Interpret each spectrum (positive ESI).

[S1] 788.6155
strong (>30%): 184.073 [C5H15NO4P+]
medium (5-30%): 186.068 256.957 384.683 417.033 448.946 473.949 474.938 476.725 537.488 [C34H65O4+] 558.969 598.754 601.523 603.521 606.555 615.004 615.128 628.876 672.105 703.857 725.057 732.359 754.860 784.983 786.378 788.627
weak (<5%): 474.119 600.356
Interpretation: phosphatidylcholine; PC 36:1; C44H86NO8P; [M+H]+. It comes off at 7.6 min.

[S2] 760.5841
strong (>30%): 184.073 [C5H15NO4P+]
medium (5-30%): 184.124 234.981 247.994 319.258 337.270 366.769 392.313 447.151 471.034 473.804 475.759 482.237 484.265 484.693 523.489 527.163 553.156 556.179 574.496 [C33H69NO4P+] 575.494 576.490 577.506 [C36H67NO4+•] 717.921 727.414
Interpretation: [M+H]+ of PC 34:1, C42H82NO8P (rule-based lipid annotation). Sum composition; the individual chains are not resolved. It comes off at 7.5 min.

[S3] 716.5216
strong (>30%): 575.504 [C37H67O4+]
medium (5-30%): 195.005 [C5H8O6P+] 196.863 202.135 219.082 239.236 [C16H31O+] 239.280 252.048 282.283 283.153 [C15H23O5+] 294.266 299.115 339.279 403.894 418.718 437.205 438.226 [C19H37NO8P+] 467.245 496.258 514.241 514.981 524.472 573.481 576.500 [C36H66NO4+] 577.515 577.661 578.506 578.542 579.349 580.298 594.369 603.532 607.122 664.402 713.132
weak (<5%): 573.098
Interpretation: Lipid: PE 34:2 (C39H74NO8P, [M+H]+). It comes off at 8.8 min.

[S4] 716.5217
strong (>30%): 575.502 [C37H67O4+] 576.506
medium (5-30%): 201.129 207.173 210.982 239.242 251.054 263.244 264.238 301.249 313.277 327.078 378.833 453.223 467.242 481.813 521.317 524.474 538.478 577.532 578.530 579.357 580.349 593.376 601.525 603.538 611.607
weak (<5%): 275.060 314.199 314.917 371.249 397.336 401.204 460.249 495.225 594.383
Interpretation: Fragments are those of a phosphatidylethanolamine. Mass fits PE 34:2, C39H74NO8P, as [M+H]+. It comes off at 9.3 min.

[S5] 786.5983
strong (>30%): 184.073 [C5H15NO4P+]
medium (5-30%): 185.082 239.230 255.131 317.207 341.022 359.217 367.217 386.346 425.305 [C28H41O3+] 426.195 434.433 455.279 [C24H42NO5P+•] 495.261 506.352 523.350 530.301 [C27H47O8P+•] 531.146 533.028 552.307 573.195 577.569 [C42H73+] 600.544 [C40H72O3+•] 607.382 618.998 632.909 647.565 648.598 683.537 [C40H76O6P+] 710.215 726.411 783.447 784.141 784.545 784.660 784.772
Interpretation: PC 36:2, C44H84NO8P, [M+H]+; phosphatidylcholine by its class-specific fragments. It comes off at 10.2 min.

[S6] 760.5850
strong (>30%): 184.072 [C9H12O4+•]
medium (5-30%): 176.066 185.073 185.118 214.047 [C5H13NO6P+] 228.898 251.248 327.230 [C15H36O5P+] 339.283 360.982 555.213 556.523 568.618 574.497 [C33H69NO4P+] 575.508 [C40H65NO+•] 576.512 577.524 [C40H67NO+•] 578.511 620.208 630.340 688.385 726.597 726.864
weak (<5%): 313.270 363.230 411.365 420.913 432.695 436.697 492.659 553.075 581.853 601.150 689.630 713.720 725.519
Interpretation: [M+H]+ of PC 34:1, C42H82NO8P (rule-based lipid annotation). Only the total of carbons and double bonds is known. It comes off at 8.0 min.

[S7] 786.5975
strong (>30%): 184.072 [C9H12O4+•]
medium (5-30%): 185.077 286.972 341.186 354.921 374.226 374.751 398.092 401.911 409.073 438.796 440.964 462.149 467.254 490.661 513.712 535.029 550.131 575.487 581.290 599.491 603.524 604.535 626.234 718.816 738.995 748.525 784.476
weak (<5%): 544.545 [C37H70NO+] 549.470 606.536 624.212 784.142 784.599 784.646
Interpretation: Fragments are those of a phosphatidylcholine. Mass fits PC 36:2, C44H84NO8P, as [M+H]+. Only the total of carbons and double bonds is known. It comes off at 7.9 min.

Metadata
Instrument: maXis
This injection: method: C18 reversed phase, ESI, maXis Q-TOF; run type: standard
Title: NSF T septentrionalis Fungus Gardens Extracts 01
